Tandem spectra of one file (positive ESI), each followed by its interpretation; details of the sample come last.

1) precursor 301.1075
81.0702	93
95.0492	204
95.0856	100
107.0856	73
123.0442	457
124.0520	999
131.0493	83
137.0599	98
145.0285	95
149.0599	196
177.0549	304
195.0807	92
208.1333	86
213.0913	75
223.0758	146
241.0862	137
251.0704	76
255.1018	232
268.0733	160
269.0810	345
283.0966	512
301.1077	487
Ion formula C17H17O5+; adduct and structure open. Eluted at 6.6 min.
Fragment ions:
  81.0702 C6H9+
  95.0492 C6H7O+
  95.0856 C7H11+
  107.0856 C8H11+
  123.0442 C7H7O2+
  124.0520 C7H8O2+•
  131.0493 C9H7O+
  137.0599 C8H9O2+
  145.0285 C9H5O2+
  149.0599 C9H9O2+
  177.0549 C10H9O3+
  195.0807 C14H11O+
  213.0913 C14H13O2+ loss of C3H4O3
  223.0758 C15H11O2+ loss of C2H6O3
  241.0862 C15H13O3+ loss of C2H4O2
  251.0704 C16H11O3+ loss of CH6O2
  255.1018 C16H15O3+ loss of CH2O2
  268.0733 C16H12O4+•
  269.0810 C16H13O4+ loss of CH4O
  283.0966 C17H15O4+ loss of H2O
  301.1077 C17H17O5+ (precursor)

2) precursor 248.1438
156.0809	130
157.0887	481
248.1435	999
C18H18N+; most likely C18H17N as [M+H]+. No structure assigned. Eluted at 6.6 min.
Fragment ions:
  156.0809 C11H10N+ loss of C7H8
  157.0887 C11H11N+•
  248.1435 C18H18N+ (precursor)

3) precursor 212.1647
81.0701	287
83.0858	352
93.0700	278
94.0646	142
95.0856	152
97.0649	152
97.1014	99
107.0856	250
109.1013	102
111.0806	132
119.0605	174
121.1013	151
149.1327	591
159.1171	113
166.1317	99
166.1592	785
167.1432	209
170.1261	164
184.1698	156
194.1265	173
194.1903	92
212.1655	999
Ion formula C12H22NO2+; adduct and structure open. Eluted at 6.6 min.
Fragment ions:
  81.0701 C6H9+
  83.0858 C6H11+
  93.0700 C7H9+
  94.0646 C6H8N+
  95.0856 C7H11+
  97.0649 C6H9O+
  97.1014 C7H13+
  107.0856 C8H11+
  109.1013 C8H13+
  111.0806 C7H11O+
  149.1327 C11H17+ loss of CH5NO2
  159.1171 C12H15+ loss of 2 H2O + NH3
  166.1592 C11H20N+ loss of CH2O2
  167.1432 C11H19O+ loss of CH3NO
  184.1698 C11H22NO+ loss of CO
  212.1655 C12H22NO2+ (precursor)

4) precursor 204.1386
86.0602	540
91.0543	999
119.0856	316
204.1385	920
Ion formula C13H18NO+; adduct and structure open. Eluted at 6.7 min.
Structure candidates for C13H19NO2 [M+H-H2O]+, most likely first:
  4-(1-phenylpropan-2-ylamino)butanoic acid, CC(Cc1ccccc1)NCCCC(=O)O (in silico) 0.11
  something else 0.89
Fragment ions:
  86.0602 C4H8NO+
  91.0543 C7H7+
  119.0856 C9H11+ loss of C4H7NO
  204.1385 C13H18NO+ (precursor)

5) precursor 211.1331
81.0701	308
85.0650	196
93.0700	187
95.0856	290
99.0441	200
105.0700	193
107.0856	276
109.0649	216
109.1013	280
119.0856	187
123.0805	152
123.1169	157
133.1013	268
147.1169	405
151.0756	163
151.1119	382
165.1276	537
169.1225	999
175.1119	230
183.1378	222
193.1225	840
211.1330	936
C12H19O3+; most likely C12H18O3 as [M+H]+. No structure assigned. Eluted at 6.7 min.
Fragment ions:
  81.0701 C6H9+
  85.0650 C5H9O+
  93.0700 C7H9+
  95.0856 C7H11+
  99.0441 C5H7O2+
  105.0700 C8H9+
  107.0856 C8H11+
  109.0649 C7H9O+
  109.1013 C8H13+
  119.0856 C9H11+ loss of C3H8O3
  123.0805 C8H11O+ loss of C4H8O2
  123.1169 C9H15+ loss of C3H4O3
  133.1013 C10H13+ loss of C2H6O3
  147.1169 C11H15+ loss of CH2O2 + H2O
  151.0756 C9H11O2+ loss of C3H8O
  151.1119 C10H15O+ loss of C2H4O2
  165.1276 C11H17O+ loss of CH2O2
  169.1225 C10H17O2+ loss of C2H2O
  175.1119 C12H15O+ loss of 2 H2O
  183.1378 C11H19O2+ loss of CO
  193.1225 C12H17O2+ loss of H2O
  211.1330 C12H19O3+ (precursor)

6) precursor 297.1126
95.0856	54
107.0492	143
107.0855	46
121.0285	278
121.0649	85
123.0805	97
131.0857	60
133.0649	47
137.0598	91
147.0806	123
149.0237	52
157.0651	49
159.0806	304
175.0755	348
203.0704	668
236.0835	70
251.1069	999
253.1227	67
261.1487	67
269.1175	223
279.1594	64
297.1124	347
Ion formula C18H17O4+; adduct and structure open. Eluted at 6.7 min.
Fragment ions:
  95.0856 C7H11+
  107.0492 C7H7O+
  107.0855 C8H11+
  121.0285 C7H5O2+
  121.0649 C8H9O+
  123.0805 C8H11O+
  131.0857 C10H11+
  133.0649 C9H9O+
  137.0598 C8H9O2+
  147.0806 C10H11O+
  149.0237 C8H5O3+
  157.0651 C11H9O+
  159.0806 C11H11O+
  175.0755 C11H11O2+
  203.0704 C12H11O3+ loss of C6H6O
  251.1069 C17H15O2+ loss of CH2O2
  253.1227 C17H17O2+ loss of CO2
  269.1175 C17H17O3+ loss of CO
  297.1124 C18H17O4+ (precursor)

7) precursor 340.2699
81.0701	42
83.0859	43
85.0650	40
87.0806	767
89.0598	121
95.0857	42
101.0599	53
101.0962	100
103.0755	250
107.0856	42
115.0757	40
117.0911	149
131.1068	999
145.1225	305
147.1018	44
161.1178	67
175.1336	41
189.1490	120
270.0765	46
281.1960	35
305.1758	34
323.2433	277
C16H38NO6+; most likely C16H34O6 as [M+NH4]+. No structure assigned. Eluted at 6.7 min.
Fragment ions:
  81.0701 C6H9+
  83.0859 C6H11+
  85.0650 C5H9O+
  87.0806 C5H11O+
  89.0598 C4H9O2+
  95.0857 C7H11+
  101.0599 C5H9O2+
  101.0962 C6H13O+
  103.0755 C5H11O2+
  107.0856 C8H11+
  115.0757 C6H11O2+
  117.0911 C6H13O2+
  131.1068 C7H15O2+
  145.1225 C8H17O2+
  147.1018 C7H15O3+
  161.1178 C8H17O3+
  175.1336 C9H19O3+
  323.2433 C16H35O6+ loss of NH3

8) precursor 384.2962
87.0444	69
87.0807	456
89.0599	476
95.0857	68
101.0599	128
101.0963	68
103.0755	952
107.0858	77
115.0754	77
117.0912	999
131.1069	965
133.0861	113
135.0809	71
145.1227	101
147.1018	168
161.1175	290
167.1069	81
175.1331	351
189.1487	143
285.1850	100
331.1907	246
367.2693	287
C18H42NO7+; most likely C18H38O7 as [M+NH4]+. No structure assigned. Class: Organooxygen compounds. Eluted at 6.7 min.
Structure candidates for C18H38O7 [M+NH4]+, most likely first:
  CCCOCCOCCOCCOCCOCCOCCOCCC 0.11
  something else 0.89
Fragment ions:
  87.0444 C4H7O2+
  87.0807 C5H11O+
  89.0599 C4H9O2+
  95.0857 C7H11+
  101.0599 C5H9O2+
  101.0963 C6H13O+
  103.0755 C5H11O2+
  107.0858 C8H11+
  115.0754 C6H11O2+
  117.0912 C6H13O2+
  131.1069 C7H15O2+
  133.0861 C6H13O3+
  135.0809 C9H11O+
  145.1227 C8H17O2+
  147.1018 C7H15O3+
  161.1175 C8H17O3+
  167.1069 C10H15O2+
  175.1331 C9H19O3+
  189.1487 C10H21O3+
  367.2693 C18H39O7+ loss of NH3

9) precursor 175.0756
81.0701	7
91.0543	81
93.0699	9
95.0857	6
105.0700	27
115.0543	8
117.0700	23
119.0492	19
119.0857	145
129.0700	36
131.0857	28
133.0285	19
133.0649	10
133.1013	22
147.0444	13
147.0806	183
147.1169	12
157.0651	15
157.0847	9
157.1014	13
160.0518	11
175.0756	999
Ion formula C11H11O2+; adduct and structure open. Possibly an in-source product of scan 6. Eluted at 6.7 min.
Fragment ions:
  91.0543 C7H7+ loss of C4H4O2
  93.0699 C7H9+ loss of C4H2O2
  105.0700 C8H9+ loss of C3H2O2
  115.0543 C9H7+ loss of C2H4O2
  117.0700 C9H9+ loss of C2H2O2
  119.0492 C8H7O+ loss of C3H4O
  119.0857 C9H11+ loss of C2O2
  129.0700 C10H9+ loss of CH2O2
  131.0857 C10H11+ loss of CO2
  133.0285 C8H5O2+ loss of C3H6
  133.0649 C9H9O+ loss of C2H2O
  147.0444 C9H7O2+ loss of C2H4
  147.0806 C10H11O+ loss of CO
  157.0651 C11H9O+ loss of H2O
  175.0756 C11H11O2+ (precursor)

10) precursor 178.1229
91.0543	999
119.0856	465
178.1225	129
Ion formula C11H16NO+; adduct and structure open. Eluted at 6.7 min.
Fragment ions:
  91.0543 C7H7+ loss of C4H9NO
  119.0856 C9H11+ loss of C2H5NO
  178.1225 C11H16NO+ (precursor)

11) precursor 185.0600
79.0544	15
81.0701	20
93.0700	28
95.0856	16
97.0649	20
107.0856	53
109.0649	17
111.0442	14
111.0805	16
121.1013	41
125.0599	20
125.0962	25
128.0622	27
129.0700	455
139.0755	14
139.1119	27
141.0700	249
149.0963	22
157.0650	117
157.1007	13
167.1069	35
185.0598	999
C12H9O2+; most likely C12H8O2 as [M+H]+. No structure assigned. Eluted at 6.7 min.
Fragment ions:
  129.0700 C10H9+ loss of C2O2
  141.0700 C11H9+ loss of CO2
  157.0650 C11H9O+ loss of CO
  185.0598 C12H9O2+ (precursor)

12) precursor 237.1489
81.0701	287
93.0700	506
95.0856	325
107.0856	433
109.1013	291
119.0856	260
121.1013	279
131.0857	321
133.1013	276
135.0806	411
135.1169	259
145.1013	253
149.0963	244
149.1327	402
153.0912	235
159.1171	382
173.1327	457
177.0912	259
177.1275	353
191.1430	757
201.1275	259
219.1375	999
Not annotated. Eluted at 6.8 min.

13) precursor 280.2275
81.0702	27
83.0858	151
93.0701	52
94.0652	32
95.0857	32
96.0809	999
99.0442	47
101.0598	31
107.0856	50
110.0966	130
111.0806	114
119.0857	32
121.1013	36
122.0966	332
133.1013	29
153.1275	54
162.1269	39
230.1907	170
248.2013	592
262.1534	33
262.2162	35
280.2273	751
Ion formula C17H30NO2+; adduct and structure open. Eluted at 6.8 min.
Fragment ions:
  83.0858 C6H11+
  93.0701 C7H9+
  96.0809 C6H10N+
  99.0442 C5H7O2+
  107.0856 C8H11+
  110.0966 C7H12N+
  111.0806 C7H11O+
  122.0966 C8H12N+
  153.1275 C10H17O+
  230.1907 C16H24N+ loss of CH6O2
  248.2013 C16H26NO+ loss of CH4O
  280.2273 C17H30NO2+ (precursor)

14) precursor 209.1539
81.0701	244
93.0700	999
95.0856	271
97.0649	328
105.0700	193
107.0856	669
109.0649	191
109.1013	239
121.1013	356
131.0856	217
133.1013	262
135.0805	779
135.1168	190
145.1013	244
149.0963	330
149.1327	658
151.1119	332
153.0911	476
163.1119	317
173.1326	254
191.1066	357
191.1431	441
Ion formula C13H21O2+; adduct and structure open. Eluted at 6.8 min.
Fragment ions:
  81.0701 C6H9+
  93.0700 C7H9+
  95.0856 C7H11+
  97.0649 C6H9O+
  105.0700 C8H9+
  107.0856 C8H11+
  109.0649 C7H9O+
  109.1013 C8H13+
  131.0856 C10H11+ loss of C3H10O2
  133.1013 C10H13+ loss of C3H8O2
  135.0805 C9H11O+ loss of C4H10O
  135.1168 C10H15+ loss of C3H6O2
  145.1013 C11H13+ loss of C2H8O2
  149.0963 C10H13O+ loss of C3H8O
  149.1327 C11H17+ loss of C2H4O2
  151.1119 C10H15O+ loss of C3H6O
  153.0911 C9H13O2+ loss of C4H8
  163.1119 C11H15O+ loss of C2H6O
  173.1326 C13H17+ loss of 2 H2O
  191.1431 C13H19O+ loss of H2O

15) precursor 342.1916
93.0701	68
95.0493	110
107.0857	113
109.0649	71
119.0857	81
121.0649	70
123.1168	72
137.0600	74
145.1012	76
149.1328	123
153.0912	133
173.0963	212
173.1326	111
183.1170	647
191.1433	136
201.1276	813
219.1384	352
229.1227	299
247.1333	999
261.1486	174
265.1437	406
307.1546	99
C17H28NO6+; most likely C17H24O6 as [M+NH4]+. No structure assigned. Eluted at 6.8 min.
Fragment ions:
  93.0701 C7H9+
  95.0493 C6H7O+
  107.0857 C8H11+
  109.0649 C7H9O+
  119.0857 C9H11+
  121.0649 C8H9O+
  123.1168 C9H15+
  137.0600 C8H9O2+
  145.1012 C11H13+
  149.1328 C11H17+
  153.0912 C9H13O2+
  173.0963 C12H13O+
  173.1326 C13H17+
  183.1170 C14H15+
  191.1433 C13H19O+
  201.1276 C14H17O+
  219.1384 C14H19O2+
  229.1227 C15H17O2+
  247.1333 C15H19O3+ loss of C2H9NO3
  261.1486 C16H21O3+ loss of CH7NO3
  265.1437 C15H21O4+ loss of C2H7NO2
  307.1546 C17H23O5+ loss of H2O + NH3

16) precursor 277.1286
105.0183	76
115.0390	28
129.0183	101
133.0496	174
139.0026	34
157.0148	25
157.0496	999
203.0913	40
Triethyl citrate, C12H20O7, [M+H]+, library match (level 2). SMILES CCOC(=O)CC(O)(CC(=O)OCC)C(=O)OCC. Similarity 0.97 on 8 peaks. Eluted at 6.8 min.
Fragment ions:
  105.0183 C3H5O4+
  115.0390 C5H7O3+
  129.0183 C5H5O4+
  133.0496 C5H9O4+
  157.0496 C7H9O4+
  203.0913 C9H15O5+ loss of C3H6O2

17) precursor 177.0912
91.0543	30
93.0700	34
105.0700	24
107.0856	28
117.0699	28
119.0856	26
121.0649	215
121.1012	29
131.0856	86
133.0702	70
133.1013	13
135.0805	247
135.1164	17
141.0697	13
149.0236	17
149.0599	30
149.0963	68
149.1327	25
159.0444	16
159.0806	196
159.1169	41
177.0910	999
Ion formula C11H13O2+; adduct and structure open. Eluted at 6.8 min.
Fragment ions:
  91.0543 C7H7+ loss of C4H6O2
  93.0700 C7H9+ loss of C4H4O2
  105.0700 C8H9+ loss of C3H4O2
  107.0856 C8H11+ loss of C3H2O2
  117.0699 C9H9+ loss of C2H4O2
  119.0856 C9H11+ loss of C2H2O2
  121.0649 C8H9O+ loss of C3H4O
  131.0856 C10H11+ loss of CH2O2
  133.1013 C10H13+ loss of CO2
  135.0805 C9H11O+ loss of C2H2O
  141.0697 C11H9+ loss of 2 H2O
  149.0599 C9H9O2+ loss of C2H4
  149.0963 C10H13O+ loss of CO
  159.0806 C11H11O+ loss of H2O
  177.0910 C11H13O2+ (precursor)

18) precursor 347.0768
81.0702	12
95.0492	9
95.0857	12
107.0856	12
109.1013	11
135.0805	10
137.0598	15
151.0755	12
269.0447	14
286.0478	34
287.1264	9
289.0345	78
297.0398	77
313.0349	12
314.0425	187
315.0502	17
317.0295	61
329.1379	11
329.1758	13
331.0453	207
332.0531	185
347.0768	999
Level 3: C17H14O8 | [M+H]+ | Axillarin or isomer | COc1c(-c2ccc(O)c(O)c2)oc2cc(O)c(OC)c(O)c2c1=O. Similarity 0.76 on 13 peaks. Eluted at 6.9 min.
Fragment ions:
  269.0447 C15H9O5+ loss of C2H6O3
  286.0478 C15H10O6+•
  289.0345 C14H9O7+ loss of C3H6O
  297.0398 C16H9O6+ loss of CH6O2
  313.0349 C16H9O7+ loss of CH6O
  314.0425 C16H10O7+•
  315.0502 C16H11O7+ loss of CH4O
  317.0295 C15H9O8+ loss of C2H6
  331.0453 C16H11O8+ loss of CH4
  332.0531 C16H12O8+•
  347.0768 C17H15O8+ (precursor)

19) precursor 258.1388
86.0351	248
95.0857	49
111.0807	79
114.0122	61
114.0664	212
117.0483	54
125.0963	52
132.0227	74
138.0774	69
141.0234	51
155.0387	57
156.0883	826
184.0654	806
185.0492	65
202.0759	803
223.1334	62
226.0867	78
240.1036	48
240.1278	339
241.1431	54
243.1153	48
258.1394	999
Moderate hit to Terbutrynesulfoxide, CCNc1nc(NC(C)(C)C)nc(S(C)=O)n1; C10H19N5OS as [M+H]+. The formula is firmer than the structure. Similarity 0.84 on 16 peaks. Eluted at 6.9 min.
Fragment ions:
  114.0664 C4H8N3O+
  132.0227 C3H6N3OS+
  138.0774 C5H8N5+
  141.0234 C4H5N4S+
  155.0387 C5H7N4S+
  156.0883 C5H10N5O+
  184.0654 C6H10N5S+ loss of C4H10O
  185.0492 C6H9N4OS+ loss of C4H11N
  202.0759 C6H12N5OS+ loss of C4H8
  240.1278 C10H18N5S+ loss of H2O
  258.1394 C10H20N5OS+ (precursor)

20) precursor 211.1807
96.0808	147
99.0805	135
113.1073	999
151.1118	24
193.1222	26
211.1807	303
C12H23N2O+; most likely C12H22N2O as [M+H]+. No structure assigned. Eluted at 6.9 min.
Structure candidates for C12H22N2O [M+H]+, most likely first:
  N-(5-cyanopentyl)hexanamide, CCCCCC(=O)NCCCCCC#N 0.34
  CC(C)(C)CC(=O)N1CCC2CNCC21 0.04
  N-(cyclohexylideneamino)hexanamide, CCCCCC(=O)NN=C1CCCCC1 0.04
  something else 0.58
Fragment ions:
  96.0808 C6H10N+
  99.0805 C6H11O+
  113.1073 C6H13N2+ loss of C6H10O
  211.1807 C12H23N2O+ (precursor)

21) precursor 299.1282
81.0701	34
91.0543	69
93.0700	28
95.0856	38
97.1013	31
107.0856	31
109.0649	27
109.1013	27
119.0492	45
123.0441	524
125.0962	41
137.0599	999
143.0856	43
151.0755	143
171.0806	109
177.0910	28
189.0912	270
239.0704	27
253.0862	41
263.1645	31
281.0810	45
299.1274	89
Ion formula C18H19O4+; adduct and structure open. Eluted at 6.9 min.
Fragment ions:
  91.0543 C7H7+
  119.0492 C8H7O+
  123.0441 C7H7O2+
  125.0962 C8H13O+
  137.0599 C8H9O2+
  143.0856 C11H11+
  151.0755 C9H11O2+
  171.0806 C12H11O+
  189.0912 C12H13O2+
  253.0862 C16H13O3+ loss of C2H6O
  299.1274 C18H19O4+ (precursor)

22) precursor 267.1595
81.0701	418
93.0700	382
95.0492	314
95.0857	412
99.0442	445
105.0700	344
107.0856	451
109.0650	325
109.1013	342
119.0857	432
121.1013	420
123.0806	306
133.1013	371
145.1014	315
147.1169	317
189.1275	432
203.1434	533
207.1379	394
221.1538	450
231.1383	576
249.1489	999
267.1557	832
Unknown. Eluted at 6.9 min.

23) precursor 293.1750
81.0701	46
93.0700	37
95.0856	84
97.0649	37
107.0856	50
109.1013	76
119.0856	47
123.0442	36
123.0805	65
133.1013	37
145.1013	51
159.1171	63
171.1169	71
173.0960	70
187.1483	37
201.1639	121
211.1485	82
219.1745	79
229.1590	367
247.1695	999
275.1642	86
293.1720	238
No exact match. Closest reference: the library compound, CC(C(=O)O)=C1CCC2(C)CCC(O)C(C)C2C1=O ([M+H]+ 267.1591), shifted by +26.0157 (+C2H2). 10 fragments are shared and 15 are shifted. So [M+H]+ of C17H24O4. Reads as C2H2 more (two carbons and a double bond). Treat the relationship as a lead only. Eluted at 6.9 min.
Fragment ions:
  81.0701 C6H9+
  93.0700 C7H9+
  95.0856 C7H11+
  97.0649 C6H9O+
  107.0856 C8H11+
  109.1013 C8H13+
  119.0856 C9H11+
  123.0805 C8H11O+
  133.1013 C10H13+
  145.1013 C11H13+
  159.1171 C12H15+
  171.1169 C13H15+
  173.0960 C12H13O+
  187.1483 C14H19+
  201.1639 C15H21+ loss of C2H4O4
  211.1485 C16H19+ loss of CH6O4
  219.1745 C15H23O+ loss of C2H2O3
  229.1590 C16H21O+ loss of CH2O2 + H2O
  247.1695 C16H23O2+ loss of CH2O2
  275.1642 C17H23O3+ loss of H2O
  293.1720 C17H25O4+ (precursor)

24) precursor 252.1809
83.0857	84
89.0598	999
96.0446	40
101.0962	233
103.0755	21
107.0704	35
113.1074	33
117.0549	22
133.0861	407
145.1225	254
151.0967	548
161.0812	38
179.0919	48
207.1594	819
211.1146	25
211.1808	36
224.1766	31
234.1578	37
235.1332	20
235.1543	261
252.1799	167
Ion formula C11H26NO5+; adduct and structure open. Eluted at 6.9 min.
Fragment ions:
  83.0857 C6H11+
  89.0598 C4H9O2+
  101.0962 C6H13O+
  133.0861 C6H13O3+
  145.1225 C8H17O2+
  151.0967 C6H15O4+
  179.0919 C7H15O5+ loss of C4H11N
  207.1594 C10H23O4+ loss of CH3NO
  235.1543 C11H23O5+ loss of NH3
  252.1799 C11H26NO5+ (precursor)

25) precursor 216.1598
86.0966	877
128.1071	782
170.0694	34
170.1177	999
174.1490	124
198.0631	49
Best structure, with high confidence: Ethyl 3-(N-butylacetamido)propionate, CCCCN(CCC(=O)OCC)C(C)=O (C11H21NO3, [M+H]+). Eluted at 6.9 min.
Structure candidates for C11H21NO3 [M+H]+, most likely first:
  Ethyl 3-(N-butylacetamido)propionate, CCCCN(CCC(=O)OCC)C(C)=O 0.96
  something else 0.04
Fragment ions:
  86.0966 C5H12N+
  128.1071 C7H14NO+ loss of C4H8O2
  170.1177 C9H16NO2+ loss of C2H6O
  174.1490 C9H20NO2+ loss of C2H2O

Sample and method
Source given for the study: environmental samples
MS platform: Q Exactive
Sample: material: aerosol filter extract
Study: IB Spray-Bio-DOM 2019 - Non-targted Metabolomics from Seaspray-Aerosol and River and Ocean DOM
